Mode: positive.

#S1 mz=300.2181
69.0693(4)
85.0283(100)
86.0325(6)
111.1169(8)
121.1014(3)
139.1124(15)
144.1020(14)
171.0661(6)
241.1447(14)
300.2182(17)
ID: Fragments are those of a acylcarnitine. Mass fits CAR 9:1, C16H29NO4, as [M+H]+. RT 4.0 min.
Fragment ions: 69.0693: C5H9+; 85.0283: C4H5O2+; 111.1169: C8H15+; 139.1124: C9H15O+; 144.1020: C7H14NO2+; 171.0661: C8H11O4+; 241.1447: C13H21O4+ (loss of C3H9N); 300.2182: C16H30NO4+ precursor

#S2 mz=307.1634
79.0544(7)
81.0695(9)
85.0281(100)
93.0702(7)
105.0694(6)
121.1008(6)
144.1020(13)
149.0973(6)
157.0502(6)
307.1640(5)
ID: Ion formula C14H24N2NaO4+; adduct and structure open. Class: Carboxylic acids and derivatives. This ion alone may not settle the call. Confidence 0.96. RT 4.0 min.
Fragment ions: 79.0544: C6H7+; 81.0695: C6H9+; 85.0281: C4H5O2+; 93.0702: C7H9+; 105.0694: C8H9+; 121.1008: C9H13+; 144.1020: C7H14NO2+; 157.0502: C7H9O4+; 307.1640: C14H24N2NaO4+ precursor

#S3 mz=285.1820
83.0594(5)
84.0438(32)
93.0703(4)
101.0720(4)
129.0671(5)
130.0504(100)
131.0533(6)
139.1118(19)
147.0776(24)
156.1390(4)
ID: Ion C14H25N2O4+, likely [M+H]+ of C14H24N2O4; structure open. Class: Carboxylic acids and derivatives. Confidence 0.74. RT 4.1 min.
Fragment ions: 84.0438: C4H6NO+; 93.0703: C7H9+; 130.0504: C5H8NO3+; 139.1118: C9H15O+; 147.0776: C5H11N2O3+; 156.1390: C9H18NO+

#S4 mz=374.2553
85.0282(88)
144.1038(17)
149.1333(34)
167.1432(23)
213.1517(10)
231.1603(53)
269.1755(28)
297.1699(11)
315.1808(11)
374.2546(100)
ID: Ion formula C19H36NO6+; adduct and structure open. Confidence 1.00. RT 4.1 min.
Fragment ions: 85.0282: C4H5O2+; 149.1333: C11H17+; 167.1432: C11H19O+; 231.1603: C12H23O4+; 269.1755: C15H25O4+; 297.1699: C16H25O5+ (loss of C3H11NO); 315.1808: C16H27O6+ (loss of C3H9N); 374.2546: C19H36NO6+ precursor

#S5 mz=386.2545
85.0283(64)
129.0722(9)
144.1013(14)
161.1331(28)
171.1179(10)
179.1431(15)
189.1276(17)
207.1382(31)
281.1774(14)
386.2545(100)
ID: Lipid: CAR 13:2;O2 (C20H35NO6, [M+H]+). RT 4.2 min.
Fragment ions: 85.0283: C4H5O2+; 144.1013: C7H14NO2+; 161.1331: C12H17+; 171.1179: C13H15+; 179.1431: C12H19O+; 189.1276: C13H17O+; 207.1382: C13H19O2+; 281.1774: C19H23NO+•; 386.2545: C20H36NO6+ precursor

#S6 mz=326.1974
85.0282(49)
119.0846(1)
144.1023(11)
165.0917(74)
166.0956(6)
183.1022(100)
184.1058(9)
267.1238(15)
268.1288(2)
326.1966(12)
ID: CAR 10:3;O, C17H27NO5, [M+H]+; acylcarnitine by its class-specific fragments. RT 4.2 min.
Fragment ions: 85.0282: C4H5O2+; 144.1023: C7H14NO2+; 165.0917: C10H13O2+; 183.1022: C10H15O3+; 267.1238: C14H19O5+ (loss of C3H9N); 326.1966: C17H28NO5+ precursor

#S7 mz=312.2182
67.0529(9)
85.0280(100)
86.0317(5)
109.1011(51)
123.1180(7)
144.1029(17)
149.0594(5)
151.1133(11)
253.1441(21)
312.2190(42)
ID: Level 3: CAR 10:2 | C17H29NO4 | [M+H]+. RT 4.2 min.
Fragment ions: 85.0280: C4H5O2+; 109.1011: C8H13+; 123.1180: C9H15+; 144.1029: C7H14NO2+; 149.0594: C9H9O2+; 253.1441: C14H21O4+ (loss of C3H9N); 312.2190: C17H30NO4+ precursor

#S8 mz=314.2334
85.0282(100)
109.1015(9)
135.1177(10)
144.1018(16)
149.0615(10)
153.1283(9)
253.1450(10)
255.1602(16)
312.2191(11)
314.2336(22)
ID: Level 3: CAR 10:1 | C17H31NO4 | [M+H]+. Double-bond position and branching are not determined. RT 4.4 min.
Fragment ions: 85.0282: C4H5O2+; 109.1015: C8H13+; 135.1177: C10H15+; 144.1018: C7H14NO2+; 153.1283: C10H17O+; 255.1602: C14H23O4+ (loss of C3H9N); 314.2336: C17H32NO4+ precursor

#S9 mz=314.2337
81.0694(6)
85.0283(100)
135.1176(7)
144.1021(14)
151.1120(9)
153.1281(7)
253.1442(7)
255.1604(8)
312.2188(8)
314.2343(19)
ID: CAR 10:1, C17H31NO4, [M+H]+; acylcarnitine by its class-specific fragments. The chain is known only by its carbons and double bonds. RT 4.4 min.
Fragment ions: 81.0694: C6H9+; 85.0283: C4H5O2+; 135.1176: C10H15+; 144.1021: C7H14NO2+; 151.1120: C10H15O+; 153.1281: C10H17O+; 255.1604: C14H23O4+ (loss of C3H9N); 314.2343: C17H32NO4+ precursor

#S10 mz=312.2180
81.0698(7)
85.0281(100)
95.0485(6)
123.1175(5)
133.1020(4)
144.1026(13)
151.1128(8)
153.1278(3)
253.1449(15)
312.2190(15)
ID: [M+H]+ of CAR 10:2, C17H29NO4 (rule-based lipid annotation). Double-bond position and branching are not determined. RT 4.4 min.
Fragment ions: 81.0698: C6H9+; 85.0281: C4H5O2+; 95.0485: C6H7O+; 123.1175: C9H15+; 144.1026: C7H14NO2+; 151.1128: C10H15O+; 253.1449: C14H21O4+ (loss of C3H9N); 312.2190: C17H30NO4+ precursor

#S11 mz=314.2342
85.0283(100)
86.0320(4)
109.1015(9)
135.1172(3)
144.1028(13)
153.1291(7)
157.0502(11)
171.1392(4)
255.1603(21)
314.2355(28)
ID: [M+H]+ of CAR 10:1, C17H31NO4 (rule-based lipid annotation). Double-bond position and branching are not determined. RT 4.5 min.
Fragment ions: 85.0283: C4H5O2+; 109.1015: C8H13+; 144.1028: C7H14NO2+; 157.0502: C7H9O4+; 255.1603: C14H23O4+ (loss of C3H9N); 314.2355: C17H32NO4+ precursor

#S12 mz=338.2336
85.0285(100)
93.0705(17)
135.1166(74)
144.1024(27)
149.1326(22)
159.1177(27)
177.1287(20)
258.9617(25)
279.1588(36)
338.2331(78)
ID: Level 3: CAR 12:3 | C19H31NO4 | [M+H]+. RT 4.5 min.
Fragment ions: 85.0285: C4H5O2+; 93.0705: C7H9+; 135.1166: C10H15+; 144.1024: C7H14NO2+; 149.1326: C11H17+; 159.1177: C12H15+; 279.1588: C16H23O4+ (loss of C3H9N); 338.2331: C19H32NO4+ precursor

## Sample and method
Source: Homo sapiens
Mass spectrometer: impact
Preparation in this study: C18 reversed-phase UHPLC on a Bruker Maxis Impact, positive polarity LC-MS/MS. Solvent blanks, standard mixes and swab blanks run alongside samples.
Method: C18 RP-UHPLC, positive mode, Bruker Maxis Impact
Clinical group: type 1 diabetes
Material: Urine
Dataset: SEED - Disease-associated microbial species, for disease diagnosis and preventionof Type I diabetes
